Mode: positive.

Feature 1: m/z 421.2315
strong (>30%): 421.2318 [C18H39NaO7P+ precursor]
medium (5-30%): 146.9816 [C2H5NaO4P+] 203.0440 [C6H13NaO4P+] 221.0549 [C6H15NaO5P+] 321.1430 [C12H27NaO6P+]
weak (<5%): 80.9480 90.9768 141.0886 158.9642 216.9223
-> Ion C18H39NaO7P+, likely [M+Na]+ of C18H39O7P; structure open. Eluted at 316 s.
Chance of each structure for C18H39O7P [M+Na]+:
  Tri(butoxyethyl)phosphate, CCCCOCCOP(=O)(OCCOCCCC)OCCOCCCC (17%)
  not listed (83%)

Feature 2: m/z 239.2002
strong (>30%): 99.0439 [C5H7O2+] 139.1113 [C9H15O+] 239.2000 [C15H27O2+ precursor]
medium (5-30%): 83.0855 [C6H11+] 85.0283 [C4H5O2+] 89.0597 97.0647 [C6H9O+] 101.0960 [C6H13O+] 127.0751 [C7H11O2+] 155.1064 [C9H15O2+ (loss of C6H12)] 167.1427 [C11H19O+ (loss of C4H8O)] 221.1894 [C15H25O+ (loss of H2O)]
weak (<5%): 81.0700 83.0490 [C5H7O+] 95.0853 109.1009 123.0804 133.0859
-> Ion formula C15H27O2+; adduct and structure open. Eluted at 321 s.

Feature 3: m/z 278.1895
strong (>30%): 233.1323 [C18H17+ (loss of C2H7N)] 278.1896 [C20H24N+ precursor]
medium (5-30%): 91.0541 [C7H7+] 105.0699 [C8H9+] 117.0695 [C9H9+] 191.0849 [C15H11+ (loss of C5H13N)]
weak (<5%): 84.0807 [C5H10N+] 90.9764 109.1268 179.0847 [C14H11+ (loss of C6H13N)] 184.0677 205.1010 [C16H13+ (loss of C4H11N)] 218.1080 [C17H14+•] 233.2910 241.0462
-> Ion formula C20H24N+; adduct and structure open. Eluted at 327 s.

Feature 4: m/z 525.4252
strong (>30%): 507.4150 [C30H55N2O4+ (loss of H2O)] 525.4257 [C30H57N2O5+ precursor]
medium (5-30%): 171.0136 271.1281 [C12H19N2O5+] 439.3155 [C24H43N2O5+ (loss of C6H14)] 509.3949 [C29H53N2O5+ (loss of CH4)]
-> Formula C30H56N2O5 ([M+H]+), rings plus double bonds: 4. No structure assigned. Eluted at 331 s.

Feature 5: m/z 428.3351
strong (>30%): 81.0699 [C6H9+] 95.0856 [C7H11+] 97.1010 [C7H13+] 109.1009 [C8H13+] 301.2867 319.2991 [C22H39O+] 336.3243 [C22H42NO+ (loss of C2H4O4)]
medium (5-30%): 83.0856 [C6H11+] 111.1168 [C8H15+] 121.1011 [C9H13+] 123.1169 [C9H15+] 135.1167 [C10H15+] 149.1321 [C11H17+] 161.1320 [C12H17+] 175.1483 [C13H19+] 309.2781 [C20H37O2+] 311.2941 [C20H39O2+] 355.3189 [C22H43O3+ (loss of C2H3NO2)]
-> Ion formula C24H46NO5+; adduct and structure open. Eluted at 332 s.

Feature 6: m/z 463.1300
strong (>30%): 223.0634 225.0426 299.0609 [C16H13NO3S+•]
medium (5-30%): 91.0572 [C4H11S+] 149.0449 167.0552 227.0223 281.0498 283.0294 285.0086 297.0804 355.0692
weak (<5%): 359.0271
-> Ion formula C23H22F3N2O3S+; adduct and structure open. Eluted at 333 s.

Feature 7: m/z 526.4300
strong (>30%): 89.0596 133.0856 227.2005 [C14H27O2+] 508.4178 [C27H58NO7+ (loss of H2O)] 526.4277 [C27H60NO8+ precursor]
medium (5-30%): 85.1012 [C6H13+] 97.1012 [C7H13+] 171.0135 [C3H7O8+] 177.1119 199.1326 [C11H19O3+] 327.2002 [C14H31O8+] 509.4024 [C27H57O8+ (loss of NH3)] 510.3954
weak (<5%): 87.0443 [C4H7O2+] 117.0911 [C6H13O2+] 196.0922 283.2621 315.2896
-> Ion formula C27H60NO8+; adduct and structure open. Eluted at 335 s.

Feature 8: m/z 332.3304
strong (>30%): 91.0541 [C7H7+] 332.3304 [C23H42N+ precursor]
medium (5-30%): 240.2682 [C16H34N+ (loss of C7H8)]
weak (<5%): 149.0595
-> Ion formula C23H42N+; adduct and structure open. Eluted at 336 s.

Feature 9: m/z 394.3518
strong (>30%): 89.0596 133.0856 195.1223 [C8H19O5+] 377.3255 [C21H45O5+ (loss of NH3)]
medium (5-30%): 85.1012 [C6H13+] 107.0700 [C4H11O3+] 177.1118
weak (<5%): 80.9479 90.9766 111.1170
-> Ion C21H48NO5+, likely [M+NH4]+ of C21H44O5; structure open. Class: Organooxygen compounds. Eluted at 336 s.
Chance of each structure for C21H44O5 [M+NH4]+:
  2-[2-[2-(2-tridecoxyethoxy)ethoxy]ethoxy]ethanol, CCCCCCCCCCCCCOCCOCCOCCOCCO (39%)
  2-[2-[2-[2-(11-methyldodecoxy)ethoxy]ethoxy]ethoxy]ethanol, CC(C)CCCCCCCCCCOCCOCCOCCOCCO (11%)
  CCCCCCCCCC(C)CCOCCOCCOCCOCCO (in silico) (3%)
  not listed (47%)

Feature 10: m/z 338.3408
strong (>30%): 83.0856 [C6H11+] 97.1012 [C7H13+] 303.3035 [C22H39+ (loss of H2O + NH3)] 321.3147 [C22H41O+ (loss of NH3)] 338.3412 [C22H44NO+ precursor]
medium (5-30%): 81.0699 [C6H9+] 85.1010 [C6H13+] 95.0854 [C7H11+] 100.0754 [C5H10NO+] 107.0853 [C8H11+] 109.1012 [C8H13+] 111.1166 [C8H15+] 114.0913 [C6H12NO+] 121.1011 [C9H13+] 123.1165 [C9H15+] 135.1166 [C10H15+] 149.1324 [C11H17+] 163.1480 [C12H19+]
-> Ion formula C22H44NO+; adduct and structure open. Eluted at 337 s.

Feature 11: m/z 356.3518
strong (>30%): 97.1010 [C7H13+] 338.3409 [C22H44NO+ (loss of H2O)]
medium (5-30%): 81.0699 [C6H9+] 83.0855 [C6H11+] 95.0854 [C7H11+] 100.0754 [C5H10NO+] 107.0852 [C8H11+] 109.1010 [C8H13+] 111.0803 [C7H11O+] 111.1166 [C8H15+] 114.0911 [C6H12NO+] 121.1009 [C9H13+] 123.1164 [C9H15+] 128.1067 [C7H14NO+] 135.1165 [C10H15+] 149.1323 [C11H17+] 303.3035 [C22H39+ (loss of 2 H2O + NH3)] 321.3144 [C22H41O+ (loss of H2O + NH3)]
-> Ion formula C22H46NO2+; adduct and structure open. Class: Fatty Acyls. Eluted at 337 s.

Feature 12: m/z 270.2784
strong (>30%): 270.2786 [C17H36NO+ precursor]
medium (5-30%): 158.1537 [C9H20NO+]
weak (<5%): 80.1151 86.9406 256.7701
-> Ion formula C17H36NO+; adduct and structure open. Eluted at 340 s.

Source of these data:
Mass spectrometer: Q Exactive
Study design: Non-targeted metabolomics of extracts from cultures of grapevine trunk disease fungi, aimed at detecting siderophores. Runs include culture extracts, blanks and pooled QC samples.
Sample: run type: blank
Title: Fungal Siderophores
